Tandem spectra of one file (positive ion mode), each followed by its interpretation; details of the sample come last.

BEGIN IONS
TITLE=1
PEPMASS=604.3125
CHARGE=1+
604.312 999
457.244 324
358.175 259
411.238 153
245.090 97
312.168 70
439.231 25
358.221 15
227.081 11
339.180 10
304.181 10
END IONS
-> Likely formula C31H43N5O6 ([M+Na]+, ion C31H43N5NaO6+). This ion alone may not settle the call. (p = 0.93). RT 367 s. Collision energy 30.
Assigned peaks: m/z 245.090 C11H14N2NaO3+ | m/z 358.175 C17H25N3NaO4+ | m/z 358.221 C16H33NNaO6+ | m/z 411.238 C21H32N4NaO3+ (C10H11NO3 lost) | m/z 439.231 C22H32N4NaO4+ (C9H11NO2 lost) | m/z 457.244 C22H34N4NaO5+ (C9H9NO lost) | m/z 604.312 C31H43N5NaO6+ precursor

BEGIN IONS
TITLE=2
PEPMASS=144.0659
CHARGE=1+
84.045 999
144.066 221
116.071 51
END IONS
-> The ion is C6H10NO3+. (p = 1.00). RT 369 s. Collision energy 30.
Assigned peaks: m/z 84.045 C4H6NO+ (C2H4O2 lost) | m/z 116.071 C5H10NO2+ (CO lost) | m/z 144.066 C6H10NO3+ precursor

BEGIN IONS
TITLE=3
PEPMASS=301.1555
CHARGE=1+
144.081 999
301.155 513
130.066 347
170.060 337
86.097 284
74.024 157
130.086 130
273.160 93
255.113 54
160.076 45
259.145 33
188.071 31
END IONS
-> The ion is C17H21N2O3+. (p = 0.99). RT 371 s. Collision energy 30.
Assigned peaks: m/z 74.024 C2H4NO2+ | m/z 86.097 C5H12N+ | m/z 130.066 C9H8N+ (C8H13NO3 lost) | m/z 130.086 C6H12NO2+ (C11H9NO lost) | m/z 144.081 C10H10N+ (C7H11NO3 lost) | m/z 160.076 C10H10NO+ (C7H11NO2 lost) | m/z 170.060 C11H8NO+ (C6H13NO2 lost) | m/z 255.113 C15H15N2O2+ (C2H6O lost) | m/z 273.160 C16H21N2O2+ (CO lost) | m/z 301.155 C17H21N2O3+ precursor

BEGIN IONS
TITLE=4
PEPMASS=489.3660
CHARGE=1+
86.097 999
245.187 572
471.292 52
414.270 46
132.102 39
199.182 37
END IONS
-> The ion is C24H49N4O6+. Class: Carboxylic acids and derivatives. (p = 0.98). RT 372 s. Collision energy 30.
Assigned peaks: m/z 86.097 C5H12N+ | m/z 245.187 C12H25N2O3+

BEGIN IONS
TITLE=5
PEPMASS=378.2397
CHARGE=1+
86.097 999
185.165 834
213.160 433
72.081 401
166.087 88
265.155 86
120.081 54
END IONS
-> Likely formula C20H31N3O4 ([M+H]+, ion C20H32N3O4+). (p = 1.00). RT 373 s. Collision energy 30.
Assigned peaks: m/z 72.081 C4H10N+ | m/z 86.097 C5H12N+ | m/z 120.081 C8H10N+ | m/z 166.087 C9H12NO2+ | m/z 185.165 C10H21N2O+ (C10H11NO3 lost) | m/z 213.160 C11H21N2O2+ (C9H11NO2 lost) | m/z 265.155 C14H21N2O3+ (C6H11NO lost)
Structure candidates for C20H31N3O4 [M+H]+, most likely first: Ile-Val-Phe, CCC(C)C(N)C(=O)NC(C(=O)NC(Cc1ccccc1)C(=O)O)C(C)C 44% | Leu-Val-Phe, CC(C)CC(N)C(=O)NC(C(=O)NC(Cc1ccccc1)C(=O)O)C(C)C 4% | Val-Ile-Phe, CCC(C)C(NC(=O)C(N)C(C)C)C(=O)NC(Cc1ccccc1)C(=O)O 3% | something else 49%

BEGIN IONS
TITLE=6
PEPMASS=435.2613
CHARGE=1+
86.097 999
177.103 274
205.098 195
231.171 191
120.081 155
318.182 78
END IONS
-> Likely formula C22H34N4O5 ([M+H]+, ion C22H35N4O5+). Class: Polypeptides. (p = 1.00). RT 374 s. Collision energy 30.
Assigned peaks: m/z 86.097 C5H12N+ | m/z 120.081 C8H10N+ | m/z 177.103 C10H13N2O+ | m/z 205.098 C11H13N2O2+ | m/z 231.171 C11H23N2O3+ | m/z 318.182 C17H24N3O3+ (C5H11NO2 lost)

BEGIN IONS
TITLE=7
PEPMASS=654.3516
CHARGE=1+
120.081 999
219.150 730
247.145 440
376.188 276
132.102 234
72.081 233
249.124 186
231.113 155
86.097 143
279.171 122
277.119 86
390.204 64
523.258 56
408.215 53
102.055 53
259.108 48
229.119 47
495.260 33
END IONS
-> Likely formula C34H47N5O8 ([M+H]+, ion C34H48N5O8+). (p = 1.00). RT 374 s. Collision energy 30.
Assigned peaks: m/z 72.081 C4H10N+ | m/z 86.097 C5H12N+ | m/z 102.055 C4H8NO2+ | m/z 120.081 C8H10N+ | m/z 132.102 C6H14NO2+ | m/z 219.150 C13H19N2O+ | m/z 229.119 C10H17N2O4+ | m/z 231.113 C13H15N2O2+ | m/z 247.145 C14H19N2O2+ | m/z 249.124 C13H17N2O3+ | m/z 259.108 C14H15N2O3+ | m/z 277.119 C14H17N2O4+ | m/z 279.171 C15H23N2O3+ | m/z 376.188 C19H26N3O5+ | m/z 390.204 C20H28N3O5+ | m/z 408.215 C20H30N3O6+
Structure candidates for C34H47N5O8 [M+H]+, most likely first: CC(C)CC(NC(=O)C(Cc1ccccc1)NC(=O)C(CCC(=O)O)NC(=O)C(NC(=O)C(N)Cc1ccccc1)C(C)C)C(=O)O (in silico) 14% | CCC(C)C(NC(=O)C(Cc1ccccc1)NC(=O)C(CCC(=O)O)NC(=O)C(NC(=O)C(N)Cc1ccccc1)C(C)C)C(=O)O (in silico) 3% | something else 83%

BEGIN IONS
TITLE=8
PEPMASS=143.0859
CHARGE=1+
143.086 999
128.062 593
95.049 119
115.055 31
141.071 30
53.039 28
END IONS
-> The ion is C11H11+. (p = 1.00). RT 378 s. Collision energy 30.
Assigned peaks: m/z 53.039 C4H5+ (C7H6 lost) | m/z 115.055 C9H7+ (C2H4 lost) | m/z 128.062 C10H8+• | m/z 143.086 C11H11+ precursor

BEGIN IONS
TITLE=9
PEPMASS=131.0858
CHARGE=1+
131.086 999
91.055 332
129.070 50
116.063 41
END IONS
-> The ion is C10H11+. (p = 1.00). RT 378 s. Collision energy 30.
Assigned peaks: m/z 91.055 C7H7+ (C3H4 lost) | m/z 116.063 C9H8+• | m/z 131.086 C10H11+ precursor

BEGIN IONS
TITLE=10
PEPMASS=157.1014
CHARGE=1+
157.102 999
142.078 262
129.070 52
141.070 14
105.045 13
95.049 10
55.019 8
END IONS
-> The ion is C12H13+. (p = 0.97). RT 379 s. Collision energy 30.
Assigned peaks: m/z 129.070 C10H9+ (C2H4 lost) | m/z 141.070 C11H9+ (CH4 lost) | m/z 142.078 C11H10+• | m/z 157.102 C12H13+ precursor

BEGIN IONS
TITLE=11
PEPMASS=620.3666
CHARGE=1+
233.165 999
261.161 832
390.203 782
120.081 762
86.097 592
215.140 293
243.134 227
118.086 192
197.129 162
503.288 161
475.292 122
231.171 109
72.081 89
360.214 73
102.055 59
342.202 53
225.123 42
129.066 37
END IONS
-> Likely formula C31H49N5O8 ([M+H]+, ion C31H50N5O8+). (p = 0.99). RT 381 s. Collision energy 30.
Assigned peaks: m/z 72.081 C4H10N+ | m/z 86.097 C5H12N+ | m/z 102.055 C4H8NO2+ | m/z 118.086 C5H12NO2+ | m/z 120.081 C8H10N+ | m/z 197.129 C10H17N2O2+ | m/z 215.140 C10H19N2O3+ | m/z 225.123 C11H17N2O3+ | m/z 231.171 C11H23N2O3+ | m/z 233.165 C14H21N2O+ | m/z 243.134 C11H19N2O4+ | m/z 261.161 C15H21N2O2+ | m/z 342.202 C16H28N3O5+ | m/z 360.214 C16H30N3O6+ | m/z 390.203 C20H28N3O5+ | m/z 475.292 C25H39N4O5+ (C6H11NO3 lost) | m/z 503.288 C26H39N4O6+ (C5H11NO2 lost)
Structure candidates for C31H49N5O8 [M+H]+, most likely first: CCC(C)C(NC(=O)C(N)Cc1ccccc1)C(=O)NC(CCC(=O)O)C(=O)NC(C(=O)NC(C(=O)O)C(C)C)C(C)CC (in silico) 11% | CC(C)CC(NC(=O)C(N)Cc1ccccc1)C(=O)NC(CCC(=O)O)C(=O)NC(CC(C)C)C(=O)NC(C(=O)O)C(C)C (in silico) 3% | CCC(C)C(NC(=O)C(CCC(=O)O)NC(=O)C(CC(C)C)NC(=O)C(N)Cc1ccccc1)C(=O)NC(C(=O)O)C(C)C (in silico) 3% | something else 83%

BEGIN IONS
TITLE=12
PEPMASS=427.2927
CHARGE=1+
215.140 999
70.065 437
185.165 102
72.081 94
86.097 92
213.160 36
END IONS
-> Likely formula C21H38N4O5 ([M+H]+, ion C21H39N4O5+). (p = 1.00). RT 383 s. Collision energy 30.
Assigned peaks: m/z 70.065 C4H8N+ | m/z 72.081 C4H10N+ | m/z 86.097 C5H12N+ | m/z 185.165 C10H21N2O+ | m/z 215.140 C10H19N2O3+
Structure candidates for C21H38N4O5 [M+H]+, most likely first: CC(C)CC(NC(=O)C(N)C(C)C)C(=O)N1CCCC1C(=O)NC(C(=O)O)C(C)C 15% | CCC(C)C(NC(=O)C(N)C(C)C)C(=O)N1CCCC1C(=O)NC(C(=O)O)C(C)C (in silico) 7% | something else 78%

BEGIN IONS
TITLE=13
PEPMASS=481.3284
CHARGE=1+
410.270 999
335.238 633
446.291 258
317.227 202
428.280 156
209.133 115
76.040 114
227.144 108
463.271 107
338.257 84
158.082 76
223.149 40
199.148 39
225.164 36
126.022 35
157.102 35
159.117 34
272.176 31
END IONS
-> Likely formula C26H41NO6 ([M+NH4]+, ion C26H45N2O6+). (p = 0.98). RT 385 s. Collision energy 30.
Assigned peaks: m/z 76.040 C2H6NO2+ | m/z 158.082 C7H12NO3+ | m/z 209.133 C16H17+ | m/z 223.149 C17H19+ | m/z 227.144 C16H19O+ | m/z 317.227 C24H29+ (C2H16N2O6 lost) | m/z 335.238 C24H31O+ (C2H14N2O5 lost) | m/z 410.270 C26H36NO3+ (H9NO3 lost) | m/z 428.280 C26H38NO4+ (2 H2O + NH3 lost) | m/z 446.291 C26H40NO5+ (H2O + NH3 lost)
Structure candidates for C26H41NO6 [M+NH4]+, most likely first: 7-oxo-glycodeoxycholate, CC(CCC(=O)NCC(=O)O)C1CCC2C3C(=O)CC4CC(O)CCC4(C)C3CC(O)C12C 28% | something else 72%

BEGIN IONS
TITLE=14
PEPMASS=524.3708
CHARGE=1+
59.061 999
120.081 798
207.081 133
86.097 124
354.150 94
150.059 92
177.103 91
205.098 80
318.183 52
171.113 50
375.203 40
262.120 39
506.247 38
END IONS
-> The ion is C28H50N3O6+. This ion alone may not settle the call. (p = 0.91). RT 387 s. Collision energy 30.
Assigned peaks: m/z 59.061 C2H7N2+ | m/z 86.097 C5H12N+ | m/z 120.081 C8H10N+ | m/z 171.113 C8H15N2O2+ | m/z 177.103 C10H13N2O+ | m/z 205.098 C11H13N2O2+ | m/z 207.081 C15H11O+

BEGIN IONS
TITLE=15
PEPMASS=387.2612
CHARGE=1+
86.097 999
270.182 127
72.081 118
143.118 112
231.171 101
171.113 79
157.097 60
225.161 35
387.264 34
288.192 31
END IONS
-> Likely formula C18H34N4O5 ([M+H]+, ion C18H35N4O5+). (p = 0.97). RT 388 s. Collision energy 30.
Assigned peaks: m/z 72.081 C4H10N+ | m/z 86.097 C5H12N+ | m/z 143.118 C7H15N2O+ | m/z 157.097 C7H13N2O2+ | m/z 171.113 C8H15N2O2+ | m/z 231.171 C11H23N2O3+ (C7H12N2O2 lost) | m/z 270.182 C13H24N3O3+ (C5H11NO2 lost) | m/z 387.264 C18H35N4O5+ precursor

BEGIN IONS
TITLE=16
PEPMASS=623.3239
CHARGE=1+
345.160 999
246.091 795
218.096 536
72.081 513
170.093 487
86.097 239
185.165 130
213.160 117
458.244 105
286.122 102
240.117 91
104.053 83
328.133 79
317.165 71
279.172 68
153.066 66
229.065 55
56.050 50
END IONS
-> Likely formula C29H46N6O7S ([M+H]+, ion C29H47N6O7S+). (p = 0.99). RT 389 s. Collision energy 30.
Assigned peaks: m/z 56.050 C3H6N+ | m/z 72.081 C4H10N+ | m/z 86.097 C5H12N+ | m/z 104.053 C4H10NS+ | m/z 153.066 C7H9N2O2+ | m/z 170.093 C7H12N3O2+ | m/z 185.165 C10H21N2O+ | m/z 213.160 C11H21N2O2+ | m/z 240.117 C11H18N3OS+ | m/z 279.172 C15H23N2O3+ | m/z 286.122 C12H20N3O3S+ | m/z 345.160 C14H25N4O4S+
Structure candidates for C29H46N6O7S [M+H]+, most likely first: CSCCC(NC(=O)C(N)CC(N)=O)C(=O)NC(C(=O)NC(CC(C)C)C(=O)NC(Cc1ccccc1)C(=O)O)C(C)C (in silico) 12% | something else 88%

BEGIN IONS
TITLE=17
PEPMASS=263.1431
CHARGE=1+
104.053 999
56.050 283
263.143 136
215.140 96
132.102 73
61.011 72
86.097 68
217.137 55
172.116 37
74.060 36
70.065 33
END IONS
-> The ion is C11H23N2O3S+. (p = 1.00). RT 390 s. Collision energy 30.
Assigned peaks: m/z 56.050 C3H6N+ | m/z 61.011 C2H5S+ | m/z 86.097 C5H12N+ (C6H11NO3S lost) | m/z 104.053 C4H10NS+ (C7H13NO3 lost) | m/z 132.102 C6H14NO2+ (C5H9NOS lost) | m/z 215.140 C10H19N2O3+ (CH4S lost) | m/z 217.137 C10H21N2OS+ (CH2O2 lost) | m/z 263.143 C11H23N2O3S+ precursor

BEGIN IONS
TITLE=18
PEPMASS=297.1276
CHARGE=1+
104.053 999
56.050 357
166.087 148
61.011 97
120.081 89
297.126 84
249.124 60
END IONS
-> Level 2: H-Met-Phe-OH | C14H20N2O3S | [M+H]+ | CSCCC(N)C(=O)NC(Cc1ccccc1)C(=O)O. RT 390 s. Collision energy 30.
Assigned peaks: m/z 56.050 C3H6N+ | m/z 61.011 C2H5S+ | m/z 104.053 C4H10NS+ (piece *C(N)CCSC) | m/z 120.081 C8H10N+ phenylalanine immonium | m/z 166.087 C9H12NO2+ (piece *NC(Cc1ccccc1)C(=O)O) | m/z 249.124 C13H17N2O3+ (CH4S lost) | m/z 297.126 C14H21N2O3S+ precursor

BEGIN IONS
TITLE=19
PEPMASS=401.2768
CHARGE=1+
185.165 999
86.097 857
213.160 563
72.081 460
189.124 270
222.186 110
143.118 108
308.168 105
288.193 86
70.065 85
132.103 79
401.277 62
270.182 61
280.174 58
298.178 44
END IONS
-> Likely formula C19H36N4O5 ([M+H]+, ion C19H37N4O5+). (p = 0.97). RT 391 s. Collision energy 30.
Assigned peaks: m/z 70.065 C4H8N+ | m/z 72.081 C4H10N+ | m/z 86.097 C5H12N+ | m/z 132.103 C6H14NO2+ | m/z 143.118 C7H15N2O+ | m/z 185.165 C10H21N2O+ | m/z 189.124 C8H17N2O3+ | m/z 213.160 C11H21N2O2+ (C8H16N2O3 lost) | m/z 222.186 C14H24NO+ (C5H13N3O4 lost) | m/z 270.182 C13H24N3O3+ (C6H13NO2 lost) | m/z 288.193 C13H26N3O4+ (C6H11NO lost) | m/z 401.277 C19H37N4O5+ precursor

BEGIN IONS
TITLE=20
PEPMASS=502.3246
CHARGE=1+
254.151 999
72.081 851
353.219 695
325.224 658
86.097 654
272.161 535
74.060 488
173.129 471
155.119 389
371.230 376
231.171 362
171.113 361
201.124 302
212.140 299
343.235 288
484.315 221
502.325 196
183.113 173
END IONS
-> Likely formula C23H43N5O7 ([M+H]+, ion C23H44N5O7+). Class: Polypeptides. (p = 0.99). RT 392 s. Collision energy 30.
Assigned peaks: m/z 72.081 C4H10N+ | m/z 74.060 C3H8NO+ | m/z 86.097 C5H12N+ | m/z 155.119 C8H15N2O+ | m/z 171.113 C8H15N2O2+ | m/z 173.129 C8H17N2O2+ | m/z 183.113 C9H15N2O2+ | m/z 201.124 C9H17N2O3+ | m/z 212.140 C10H18N3O2+ | m/z 231.171 C11H23N2O3+ | m/z 254.151 C12H20N3O3+ | m/z 272.161 C12H22N3O4+ | m/z 325.224 C16H29N4O3+ (C7H15NO4 lost) | m/z 343.235 C16H31N4O4+ (C7H13NO3 lost) | m/z 353.219 C17H29N4O4+ (C6H15NO3 lost) | m/z 371.230 C17H31N4O5+ (C6H13NO2 lost) | m/z 484.315 C23H42N5O6+ (H2O lost) | m/z 502.325 C23H44N5O7+ precursor

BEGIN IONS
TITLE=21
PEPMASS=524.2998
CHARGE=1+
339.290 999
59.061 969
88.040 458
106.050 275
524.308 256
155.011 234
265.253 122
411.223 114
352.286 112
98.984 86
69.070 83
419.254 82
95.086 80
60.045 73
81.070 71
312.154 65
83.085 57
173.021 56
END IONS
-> Lipid LPS 18:1 (C24H46NO9P, [M+H]+); chains and positions are not fixed. (p = 0.94). RT 394 s. Collision energy 30.
Assigned peaks: m/z 60.045 C2H6NO+ | m/z 69.070 C5H9+ | m/z 81.070 C6H9+ | m/z 83.085 C6H11+ | m/z 88.040 C3H6NO2+ | m/z 95.086 C7H11+ | m/z 98.984 H4O4P+ | m/z 106.050 C3H8NO3+ | m/z 155.011 C3H8O5P+ | m/z 173.021 C3H10O6P+ | m/z 265.253 C18H33O+ | m/z 339.290 C21H39O3+ (C3H8NO6P lost) | m/z 352.286 C21H38NO3+ (C3H9O6P lost)

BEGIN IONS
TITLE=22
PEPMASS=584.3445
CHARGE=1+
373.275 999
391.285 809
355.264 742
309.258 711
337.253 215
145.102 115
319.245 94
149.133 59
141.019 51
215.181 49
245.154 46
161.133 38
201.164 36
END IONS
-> Likely formula C30H46O10 ([M+NH4]+, ion C30H50NO10+). (p = 0.95). RT 396 s. Collision energy 30.
Assigned peaks: m/z 141.019 C6H5O4+ | m/z 145.102 C11H13+ | m/z 149.133 C11H17+ | m/z 215.181 C16H23+ | m/z 245.154 C16H21O2+ | m/z 309.258 C23H33+ | m/z 355.264 C24H35O2+ | m/z 373.275 C24H37O3+ | m/z 391.285 C24H39O4+ (C6H11NO6 lost)

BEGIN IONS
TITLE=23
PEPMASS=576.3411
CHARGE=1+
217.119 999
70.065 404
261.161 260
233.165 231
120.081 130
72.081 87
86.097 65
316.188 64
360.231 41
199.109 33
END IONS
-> Likely formula C29H45N5O7 ([M+H]+, ion C29H46N5O7+). Class: Polypeptides. (p = 0.99). RT 397 s. Collision energy 30.
Assigned peaks: m/z 70.065 C4H8N+ | m/z 72.081 C4H10N+ | m/z 86.097 C5H12N+ | m/z 120.081 C8H10N+ | m/z 217.119 C9H17N2O4+ | m/z 233.165 C14H21N2O+ | m/z 261.161 C15H21N2O2+ | m/z 316.188 C14H26N3O5+

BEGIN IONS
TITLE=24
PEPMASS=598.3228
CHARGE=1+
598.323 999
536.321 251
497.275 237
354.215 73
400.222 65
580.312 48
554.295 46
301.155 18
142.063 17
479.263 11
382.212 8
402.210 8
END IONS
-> Likely formula C29H45N5O7 ([M+Na]+, ion C29H45N5NaO7+). (p = 0.98). RT 398 s. Collision energy 30.
Assigned peaks: m/z 142.063 C8H9NNa+ | m/z 301.155 C17H21N2O3+ | m/z 354.215 C16H28N5O4+ | m/z 400.222 C20H31N3NaO4+ (C9H14N2O3 lost) | m/z 479.263 C25H36N4NaO4+ (C4H9NO3 lost) | m/z 497.275 C25H38N4NaO5+ (C4H7NO2 lost) | m/z 536.321 C28H43N5NaO4+ (CH2O3 lost) | m/z 554.295 C27H41N5NaO6+ (C2H4O lost) | m/z 580.312 C29H43N5NaO6+ (H2O lost) | m/z 598.323 C29H45N5NaO7+ precursor

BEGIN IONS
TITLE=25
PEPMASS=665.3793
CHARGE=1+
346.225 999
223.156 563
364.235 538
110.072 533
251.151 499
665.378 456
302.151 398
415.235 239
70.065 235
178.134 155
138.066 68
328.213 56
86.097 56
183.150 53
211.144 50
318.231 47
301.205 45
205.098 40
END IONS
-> Likely formula C34H48N8O6 ([M+H]+, ion C34H49N8O6+). (p = 0.99). RT 399 s. Collision energy 30.
Assigned peaks: m/z 70.065 C4H8N+ | m/z 86.097 C5H12N+ | m/z 110.072 C5H8N3+ | m/z 138.066 C6H8N3O+ | m/z 178.134 C10H16N3+ | m/z 183.150 C10H19N2O+ | m/z 211.144 C11H19N2O2+ | m/z 223.156 C11H19N4O+ | m/z 251.151 C12H19N4O2+ | m/z 302.151 C16H20N3O3+ | m/z 328.213 C17H30NO5+ | m/z 346.225 C18H28N5O2+ | m/z 364.235 C18H30N5O3+ | m/z 415.235 C22H31N4O4+ | m/z 665.378 C34H49N8O6+ precursor

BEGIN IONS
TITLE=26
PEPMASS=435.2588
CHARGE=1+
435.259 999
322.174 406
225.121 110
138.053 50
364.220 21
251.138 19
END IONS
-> Likely formula C20H36N4O5 ([M+Na]+, ion C20H36N4NaO5+). (p = 0.99). RT 404 s. Collision energy 30.
Assigned peaks: m/z 138.053 C5H9NNaO2+ | m/z 225.121 C9H18N2NaO3+ | m/z 251.138 C11H20N2NaO3+ (C9H16N2O2 lost) | m/z 322.174 C14H25N3NaO4+ (C6H11NO lost) | m/z 435.259 C20H36N4NaO5+ precursor

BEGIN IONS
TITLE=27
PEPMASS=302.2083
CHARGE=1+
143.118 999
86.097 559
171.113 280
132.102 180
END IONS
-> Likely formula C14H27N3O4 ([M+H]+, ion C14H28N3O4+). (p = 0.98). RT 406 s. Collision energy 30.
Assigned peaks: m/z 86.097 C5H12N+ | m/z 132.102 C6H14NO2+ (C8H14N2O2 lost) | m/z 143.118 C7H15N2O+ (C7H13NO3 lost) | m/z 171.113 C8H15N2O2+ (C6H13NO2 lost)
Structure candidates for C14H27N3O4 [M+H]+, most likely first: Gly-Ile-Ile, CCC(C)C(NC(=O)C(NC(=O)CN)C(C)CC)C(=O)O 17% | Gly-Leu-Ile, CCC(C)C(NC(=O)C(CC(C)C)NC(=O)CN)C(=O)O 5% | Gly-Ile-Leu, CCC(C)C(NC(=O)CN)C(=O)NC(CC(C)C)C(=O)O 4% | something else 74%

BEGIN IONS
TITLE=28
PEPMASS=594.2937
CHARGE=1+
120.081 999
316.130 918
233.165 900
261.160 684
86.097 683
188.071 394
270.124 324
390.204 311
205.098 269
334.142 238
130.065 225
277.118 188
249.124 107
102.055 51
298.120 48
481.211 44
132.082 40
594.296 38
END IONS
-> Likely formula C31H39N5O7 ([M+H]+, ion C31H40N5O7+). (p = 0.99). RT 407 s. Collision energy 30.
Assigned peaks: m/z 86.097 C5H12N+ | m/z 102.055 C4H8NO2+ | m/z 120.081 C8H10N+ | m/z 130.065 C9H8N+ | m/z 132.082 C9H10N+ | m/z 188.071 C11H10NO2+ | m/z 205.098 C11H13N2O2+ | m/z 233.165 C14H21N2O+ | m/z 249.124 C13H17N2O3+ | m/z 261.160 C15H21N2O2+ | m/z 270.124 C15H16N3O2+ | m/z 277.118 C14H17N2O4+ | m/z 316.130 C16H18N3O4+ | m/z 334.142 C18H22O6+• | m/z 594.296 C31H40N5O7+ precursor
Structure candidates for C31H39N5O7 [M+H]+, most likely first: CC(C)CC(N)C(=O)NC(Cc1ccccc1)C(=O)NC(CCC(=O)O)C(=O)NC(Cc1c[nH]c2ccccc12)C(=O)O (in silico) 9% | CCC(C)C(N)C(=O)NC(Cc1ccccc1)C(=O)NC(CCC(=O)O)C(=O)NC(Cc1c[nH]c2ccccc12)C(=O)O (in silico) 6% | something else 85%

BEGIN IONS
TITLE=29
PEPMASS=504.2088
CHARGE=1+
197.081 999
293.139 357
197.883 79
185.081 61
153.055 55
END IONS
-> Likely formula C22H30O12 ([M+NH4]+, ion C22H34NO12+). (p = 0.97). RT 409 s. Collision energy 30.
Assigned peaks: m/z 153.055 C8H9O3+ | m/z 185.081 C9H13O4+ | m/z 197.081 C10H13O4+ | m/z 293.139 C16H21O5+

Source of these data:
Organism: Homo sapiens
Acquired on: Thermo Q Exactive Plus Orbitrap
Time: time point 3
Method: HILIC, positive mode
Material: jejunum lumen supernatant
Sample metadata: factor: Time point 3
Project: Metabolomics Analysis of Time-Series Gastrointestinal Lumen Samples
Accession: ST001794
